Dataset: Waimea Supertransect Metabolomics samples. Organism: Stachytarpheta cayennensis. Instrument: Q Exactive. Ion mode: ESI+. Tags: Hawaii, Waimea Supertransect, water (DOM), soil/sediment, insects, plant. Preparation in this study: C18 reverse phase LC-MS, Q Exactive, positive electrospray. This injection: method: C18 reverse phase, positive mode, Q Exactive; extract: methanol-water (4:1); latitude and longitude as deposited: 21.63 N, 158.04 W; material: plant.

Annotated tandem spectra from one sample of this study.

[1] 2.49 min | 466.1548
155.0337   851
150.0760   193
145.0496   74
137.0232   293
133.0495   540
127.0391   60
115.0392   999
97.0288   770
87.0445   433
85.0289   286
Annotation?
Composition C18H28NO13+; not identified further.
Fragment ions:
  85.0289 C4H5O2+
  87.0445 C4H7O2+
  97.0288 C5H5O2+
  115.0392 C5H7O3+
  127.0391 C6H7O3+
  133.0495 C5H9O4+
  137.0232 C7H5O3+
  145.0496 C6H9O4+
  150.0760 C5H12NO4+
  155.0337 C7H7O4+

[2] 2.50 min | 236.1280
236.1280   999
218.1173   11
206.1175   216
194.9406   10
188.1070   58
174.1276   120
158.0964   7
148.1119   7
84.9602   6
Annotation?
C13H18NO3+; most likely C13H17NO3 as [M+H]+. No structure assigned.
Fragment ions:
  174.1276 C12H16N+ loss of CH2O3
  188.1070 C12H14NO+ loss of CH4O2
  206.1175 C12H16NO2+ loss of CH2O
  218.1173 C13H16NO2+ loss of H2O
  236.1280 C13H18NO3+ precursor

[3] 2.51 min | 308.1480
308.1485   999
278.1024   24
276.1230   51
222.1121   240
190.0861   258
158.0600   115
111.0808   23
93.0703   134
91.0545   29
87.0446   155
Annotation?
Composition C16H22NO5+; not identified further.
Fragment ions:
  87.0446 C4H7O2+
  91.0545 C7H7+
  93.0703 C7H9+
  111.0808 C7H11O+ loss of C9H11NO4
  158.0600 C10H8NO+ loss of C6H14O4
  190.0861 C11H12NO2+ loss of C5H10O3
  222.1121 C12H16NO3+ loss of C4H6O2
  276.1230 C15H18NO4+ loss of CH4O
  278.1024 C14H16NO5+ loss of C2H6
  308.1485 C16H22NO5+ precursor

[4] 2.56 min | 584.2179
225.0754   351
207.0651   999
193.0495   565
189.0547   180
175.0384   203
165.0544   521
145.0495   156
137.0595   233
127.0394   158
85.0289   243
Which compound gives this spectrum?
Composition C23H38NO16+; not identified further. Likely class: Prenol lipids.
Fragment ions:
  85.0289 C4H5O2+
  127.0394 C6H7O3+
  137.0595 C8H9O2+
  145.0495 C6H9O4+
  165.0544 C9H9O3+
  175.0384 C10H7O3+
  189.0547 C11H9O3+
  193.0495 C10H9O4+
  207.0651 C11H11O4+
  225.0754 C11H13O5+

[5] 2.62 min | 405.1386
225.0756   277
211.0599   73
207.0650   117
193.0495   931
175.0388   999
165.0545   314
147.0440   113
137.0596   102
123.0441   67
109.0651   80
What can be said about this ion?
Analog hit: 6beta-hydroxyloganin | COC(=O)C1=COC(OC2OC(CO)C(O)C(O)C2O)C2C(C)C(O)C(O)C12 | [M+H]+ | delta -2.0157 | -H2. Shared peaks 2, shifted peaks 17. So [M+H]+ of C17H24O11. The formula is firmer than the structure.
Fragment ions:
  109.0651 C7H9O+
  123.0441 C7H7O2+
  137.0596 C8H9O2+
  147.0440 C9H7O2+
  165.0545 C9H9O3+
  175.0388 C10H7O3+
  193.0495 C10H9O4+
  207.0650 C11H11O4+ loss of C6H14O7
  211.0599 C10H11O5+ loss of C7H14O6
  225.0756 C11H13O5+ loss of C6H12O6

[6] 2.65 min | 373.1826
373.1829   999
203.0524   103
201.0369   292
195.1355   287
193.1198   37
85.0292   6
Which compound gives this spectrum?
C16H30NaO8+; most likely C16H30O8 as [M+Na]+. No structure assigned. Likely class: Fatty Acyls.
Fragment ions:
  193.1198 C10H18NaO2+ loss of C6H12O6
  195.1355 C10H20NaO2+ loss of C6H10O6
  201.0369 C6H10NaO6+ loss of C10H20O2
  203.0524 C6H12NaO6+ loss of C10H18O2
  373.1829 C16H30NaO8+ precursor

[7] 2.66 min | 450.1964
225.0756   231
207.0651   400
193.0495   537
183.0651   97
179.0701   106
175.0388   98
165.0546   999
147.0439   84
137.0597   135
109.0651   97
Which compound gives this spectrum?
C19H32NO11+; most likely C19H28O11 as [M+NH4]+. No structure assigned.
Structure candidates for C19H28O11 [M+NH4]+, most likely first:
  CCOC1C=C(CO)C2C(OC3OC(CO)C(O)C(O)C3O)OC=C(C(=O)OC)C12 (0.16)
  CCOC1C=C(C)C2C(OC3OC(CO)C(O)C(O)C3O)OC=C(C(=O)OC)C12O (0.11)
  CCOC1C2C(C(=O)OC)=COC(OC3OC(CO)C(O)C(O)C3O)C2C2(C)OC12 (in silico) (0.06)
  CC=C1C(OC2OC(CO)C(O)C(O)C2O)OC=C(C(=O)OC)C1CC(=O)OCC (0.06)
  none of these (0.61)
Fragment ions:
  109.0651 C7H9O+
  137.0597 C8H9O2+
  147.0439 C9H7O2+
  165.0546 C9H9O3+
  175.0388 C10H7O3+
  179.0701 C10H11O3+
  183.0651 C9H11O4+
  193.0495 C10H9O4+
  207.0651 C11H11O4+
  225.0756 C11H13O5+

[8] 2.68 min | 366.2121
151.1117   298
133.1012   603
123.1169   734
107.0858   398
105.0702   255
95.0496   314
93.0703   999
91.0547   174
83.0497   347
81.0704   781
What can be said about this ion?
C16H32NO8+; most likely C16H28O8 as [M+NH4]+. No structure assigned.
Fragment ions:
  81.0704 C6H9+
  83.0497 C5H7O+
  91.0547 C7H7+
  93.0703 C7H9+
  95.0496 C6H7O+
  105.0702 C8H9+
  107.0858 C8H11+
  123.1169 C9H15+
  133.1012 C10H13+
  151.1117 C10H15O+

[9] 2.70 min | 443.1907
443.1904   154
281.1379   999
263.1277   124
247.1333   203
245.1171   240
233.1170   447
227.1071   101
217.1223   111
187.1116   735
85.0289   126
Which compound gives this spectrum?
Tentative composition C21H31O10+. Another ion of the same compound would help confirm this.
Fragment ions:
  85.0289 C4H5O2+
  187.1116 C13H15O+
  217.1223 C14H17O2+
  227.1071 C15H15O2+
  233.1170 C14H17O3+
  245.1171 C15H17O3+ loss of C6H14O7
  247.1333 C15H19O3+ loss of C6H12O7
  263.1277 C15H19O4+ loss of C6H12O6
  281.1379 C15H21O5+ loss of C6H10O5
  443.1904 C21H31O10+ precursor

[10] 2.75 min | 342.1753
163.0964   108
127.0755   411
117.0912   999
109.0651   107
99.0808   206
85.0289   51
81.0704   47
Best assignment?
C13H28NO9+; most likely C13H24O9 as [M+NH4]+. No structure assigned. Likely class: Fatty Acyls.
Fragment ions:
  81.0704 C6H9+
  85.0289 C4H5O2+
  99.0808 C6H11O+
  109.0651 C7H9O+
  117.0912 C6H13O2+
  127.0755 C7H11O2+
  163.0964 C7H15O4+ loss of C6H13NO5

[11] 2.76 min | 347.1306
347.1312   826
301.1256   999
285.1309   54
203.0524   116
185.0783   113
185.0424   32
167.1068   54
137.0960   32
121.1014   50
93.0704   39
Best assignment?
C13H24NaO9+; most likely C13H24O9 as [M+Na]+. No structure assigned.
Structure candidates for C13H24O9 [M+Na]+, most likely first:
  O=C(O)C(O)CCCCCOC1OC(CO)C(O)C(O)C1O (in silico) (0.11)
  none of these (0.89)
Fragment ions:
  121.1014 C9H13+
  167.1068 C10H15O2+ loss of C3H9NaO7
  185.0783 C7H14NaO4+ loss of C6H10O5
  203.0524 C6H12NaO6+ loss of C7H12O3
  285.1309 C12H22NaO6+ loss of CH2O3
  301.1256 C12H22NaO7+ loss of CH2O2
  347.1312 C13H24NaO9+ precursor

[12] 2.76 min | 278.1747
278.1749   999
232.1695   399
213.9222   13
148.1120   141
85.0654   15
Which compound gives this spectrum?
Composition C16H24NO3+; not identified further.
Fragment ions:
  148.1120 C10H14N+ loss of C6H10O3
  232.1695 C15H22NO+ loss of CH2O2
  278.1749 C16H24NO3+ precursor

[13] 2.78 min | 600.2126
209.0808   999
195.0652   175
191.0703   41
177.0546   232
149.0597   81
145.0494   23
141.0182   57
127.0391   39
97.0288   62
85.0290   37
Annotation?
Composition C23H38NO17+; not identified further. Likely class: Prenol lipids.
Fragment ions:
  97.0288 C5H5O2+
  141.0182 C6H5O4+
  149.0597 C9H9O2+
  177.0546 C10H9O3+
  191.0703 C11H11O3+
  195.0652 C10H11O4+
  209.0808 C11H13O4+

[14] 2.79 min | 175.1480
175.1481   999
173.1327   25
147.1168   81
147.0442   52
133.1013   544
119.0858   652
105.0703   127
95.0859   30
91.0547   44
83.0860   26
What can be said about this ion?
Composition C13H19+; not identified further.
Structure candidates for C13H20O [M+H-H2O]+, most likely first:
  2,5,5-trimethyl-1,3,6,7-tetrahydronaphthalen-2-ol, CC1(O)CC=C2C(=CCCC2(C)C)C1 (0.12)
  CC1=CC2=CC(O)CC(C)(C)C2CC1 (in silico) (0.03)
  none of these (0.85)
Fragment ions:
  91.0547 C7H7+ loss of C6H12
  95.0859 C7H11+ loss of C6H8
  105.0703 C8H9+ loss of C5H10
  119.0858 C9H11+ loss of C4H8
  133.1013 C10H13+ loss of C3H6
  147.1168 C11H15+ loss of C2H4
  175.1481 C13H19+ precursor

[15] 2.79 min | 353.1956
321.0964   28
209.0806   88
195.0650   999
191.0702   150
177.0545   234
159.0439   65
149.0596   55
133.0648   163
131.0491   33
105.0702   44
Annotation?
Composition C19H29O6+; not identified further.
Fragment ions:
  105.0702 C8H9+
  133.0648 C9H9O+
  149.0596 C9H9O2+
  159.0439 C10H7O2+ loss of C9H22O4
  177.0545 C10H9O3+ loss of C9H20O3
  191.0702 C11H11O3+ loss of C8H18O3
  195.0650 C10H11O4+ loss of C9H18O2
  209.0806 C11H13O4+ loss of C8H16O2

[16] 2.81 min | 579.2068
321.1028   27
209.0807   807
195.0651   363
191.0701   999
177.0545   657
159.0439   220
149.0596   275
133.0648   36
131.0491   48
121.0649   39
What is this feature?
Composition C28H35O13+; not identified further. Likely class: Prenol lipids.
Fragment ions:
  131.0491 C9H7O+
  149.0596 C9H9O2+
  159.0439 C10H7O2+
  177.0545 C10H9O3+
  191.0701 C11H11O3+
  195.0651 C10H11O4+
  209.0807 C11H13O4+

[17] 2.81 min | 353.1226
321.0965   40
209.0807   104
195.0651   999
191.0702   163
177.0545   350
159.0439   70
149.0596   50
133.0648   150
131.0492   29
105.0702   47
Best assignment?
Composition C17H21O8+; not identified further.
Fragment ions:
  105.0702 C8H9+
  133.0648 C9H9O+
  149.0596 C9H9O2+
  159.0439 C10H7O2+ loss of C7H14O6
  177.0545 C10H9O3+ loss of C7H12O5
  191.0702 C11H11O3+ loss of C6H10O5
  195.0651 C10H11O4+ loss of C7H10O4
  209.0807 C11H13O4+ loss of C6H8O4
  321.0965 C16H17O7+ loss of CH4O

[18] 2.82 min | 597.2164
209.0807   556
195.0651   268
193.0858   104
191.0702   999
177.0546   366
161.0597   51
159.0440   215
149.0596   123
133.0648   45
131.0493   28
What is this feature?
Composition C28H37O14+; not identified further. Likely class: Prenol lipids.
Fragment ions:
  133.0648 C9H9O+
  149.0596 C9H9O2+
  159.0440 C10H7O2+
  161.0597 C10H9O2+
  177.0546 C10H9O3+
  191.0702 C11H11O3+
  193.0858 C11H13O3+
  195.0651 C10H11O4+
  209.0807 C11H13O4+

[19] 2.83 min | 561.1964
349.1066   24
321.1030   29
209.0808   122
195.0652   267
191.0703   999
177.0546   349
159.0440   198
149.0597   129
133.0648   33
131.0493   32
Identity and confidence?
Composition C28H33O12+; not identified further. Likely class: Prenol lipids.
Fragment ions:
  149.0597 C9H9O2+
  159.0440 C10H7O2+
  177.0546 C10H9O3+
  191.0703 C11H11O3+
  195.0652 C10H11O4+
  209.0808 C11H13O4+

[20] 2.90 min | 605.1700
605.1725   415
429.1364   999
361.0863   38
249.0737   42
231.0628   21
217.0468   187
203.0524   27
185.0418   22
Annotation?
C23H34NaO17+; most likely C23H34O17 as [M+Na]+. No structure assigned.
Fragment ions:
  217.0468 C10H10NaO4+
  249.0737 C11H14NaO5+
  429.1364 C17H26NaO11+ loss of C6H8O6
  605.1725 C23H34NaO17+ precursor

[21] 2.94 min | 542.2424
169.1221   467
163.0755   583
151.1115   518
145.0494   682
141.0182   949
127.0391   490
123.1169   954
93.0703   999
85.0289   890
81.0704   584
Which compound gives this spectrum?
C22H40NO14+; most likely C22H36O14 as [M+NH4]+. No structure assigned.
Fragment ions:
  81.0704 C6H9+
  85.0289 C4H5O2+
  93.0703 C7H9+
  123.1169 C9H15+
  127.0391 C6H7O3+
  141.0182 C6H5O4+
  145.0494 C6H9O4+
  151.1115 C10H15O+
  163.0755 C10H11O2+
  169.1221 C10H17O2+

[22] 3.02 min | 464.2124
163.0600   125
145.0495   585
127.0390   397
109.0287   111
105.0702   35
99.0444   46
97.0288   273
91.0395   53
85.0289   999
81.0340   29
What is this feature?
C20H34NO11+; most likely C20H30O11 as [M+NH4]+. No structure assigned. Likely class: Organooxygen compounds.
Structure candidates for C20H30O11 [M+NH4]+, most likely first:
  OCC1OC(OCC2OC(OCCc3ccccc3)C(O)C(O)C2O)C(O)C(O)C1O (0.13)
  Phenethyl sophoroside, OCC1OC(OC2C(OCCc3ccccc3)OC(CO)C(O)C2O)C(O)C(O)C1O (0.07)
  none of these (0.80)
Fragment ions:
  85.0289 C4H5O2+
  91.0395 C3H7O3+
  97.0288 C5H5O2+
  99.0444 C5H7O2+
  109.0287 C6H5O2+
  127.0390 C6H7O3+
  145.0495 C6H9O4+
  163.0600 C6H11O5+

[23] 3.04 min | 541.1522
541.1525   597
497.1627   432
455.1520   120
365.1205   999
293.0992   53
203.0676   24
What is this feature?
C22H30NaO14+; most likely C22H30O14 as [M+Na]+. No structure assigned.
Fragment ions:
  293.0992 C13H18NaO6+
  365.1205 C16H22NaO8+ loss of C6H8O6
  455.1520 C19H28NaO11+ loss of C3H2O3
  497.1627 C21H30NaO12+ loss of CO2
  541.1525 C22H30NaO14+ precursor

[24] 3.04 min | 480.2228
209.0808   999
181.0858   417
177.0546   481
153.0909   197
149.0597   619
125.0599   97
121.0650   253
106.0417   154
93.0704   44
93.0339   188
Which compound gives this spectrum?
C24H34NO9+; most likely C24H30O9 as [M+NH4]+. No structure assigned.
Fragment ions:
  93.0339 C6H5O+
  93.0704 C7H9+
  106.0417 C7H6O+•
  121.0650 C8H9O+
  125.0599 C7H9O2+
  149.0597 C9H9O2+
  153.0909 C9H13O2+
  177.0546 C10H9O3+
  181.0858 C10H13O3+
  209.0808 C11H13O4+

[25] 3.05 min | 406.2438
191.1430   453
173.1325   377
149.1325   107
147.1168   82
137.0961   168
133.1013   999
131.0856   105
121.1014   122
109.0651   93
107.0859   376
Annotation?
C19H36NO8+; most likely C19H32O8 as [M+NH4]+. No structure assigned. Likely class: Prenol lipids.
Fragment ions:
  107.0859 C8H11+
  109.0651 C7H9O+
  121.1014 C9H13+
  131.0856 C10H11+
  133.1013 C10H13+
  137.0961 C9H13O+
  147.1168 C11H15+
  149.1325 C11H17+
  173.1325 C13H17+
  191.1430 C13H19O+

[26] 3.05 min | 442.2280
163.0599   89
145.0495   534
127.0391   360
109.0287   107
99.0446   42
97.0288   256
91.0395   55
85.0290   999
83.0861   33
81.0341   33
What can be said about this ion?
C18H36NO11+; most likely C18H32O11 as [M+NH4]+. No structure assigned. Likely class: Fatty Acyls.
Fragment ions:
  85.0290 C4H5O2+
  91.0395 C3H7O3+
  97.0288 C5H5O2+
  99.0446 C5H7O2+
  109.0287 C6H5O2+
  127.0391 C6H7O3+
  145.0495 C6H9O4+
  163.0599 C6H11O5+

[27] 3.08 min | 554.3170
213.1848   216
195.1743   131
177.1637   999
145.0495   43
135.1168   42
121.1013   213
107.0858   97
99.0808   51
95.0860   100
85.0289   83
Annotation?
C25H48NO12+; most likely C25H44O12 as [M+NH4]+. No structure assigned.
Fragment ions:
  85.0289 C4H5O2+
  95.0860 C7H11+
  99.0808 C6H11O+
  107.0858 C8H11+
  121.1013 C9H13+
  135.1168 C10H15+
  145.0495 C6H9O4+
  177.1637 C13H21+
  195.1743 C13H23O+
  213.1848 C13H25O2+

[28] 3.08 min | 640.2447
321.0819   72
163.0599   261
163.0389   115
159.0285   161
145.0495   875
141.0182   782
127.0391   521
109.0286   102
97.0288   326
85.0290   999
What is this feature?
C26H42NO17+; most likely C26H38O17 as [M+NH4]+. No structure assigned. Likely class: Organooxygen compounds.
Fragment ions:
  85.0290 C4H5O2+
  97.0288 C5H5O2+
  109.0286 C6H5O2+
  127.0391 C6H7O3+
  141.0182 C6H5O4+
  145.0495 C6H9O4+
  159.0285 C6H7O5+
  163.0389 C9H7O3+
  163.0599 C6H11O5+
  321.0819 C12H17O10+

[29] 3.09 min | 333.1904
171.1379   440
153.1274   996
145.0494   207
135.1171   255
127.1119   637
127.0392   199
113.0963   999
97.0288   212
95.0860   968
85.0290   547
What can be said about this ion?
Composition C16H29O7+; not identified further.
Fragment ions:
  85.0290 C4H5O2+
  95.0860 C7H11+
  97.0288 C5H5O2+
  113.0963 C7H13O+
  127.0392 C6H7O3+
  127.1119 C8H15O+
  135.1171 C10H15+ loss of C6H14O7
  145.0494 C6H9O4+ loss of C10H20O3
  153.1274 C10H17O+ loss of C6H12O6
  171.1379 C10H19O2+ loss of C6H10O5

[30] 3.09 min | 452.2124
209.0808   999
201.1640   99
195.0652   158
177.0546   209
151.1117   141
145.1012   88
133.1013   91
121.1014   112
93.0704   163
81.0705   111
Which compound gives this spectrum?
C19H34NO11+; most likely C19H30O11 as [M+NH4]+. No structure assigned.
Fragment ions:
  81.0705 C6H9+
  93.0704 C7H9+
  121.1014 C9H13+
  133.1013 C10H13+
  145.1012 C11H13+
  151.1117 C10H15O+
  177.0546 C10H9O3+
  195.0652 C10H11O4+
  201.1640 C15H21+
  209.0808 C11H13O4+
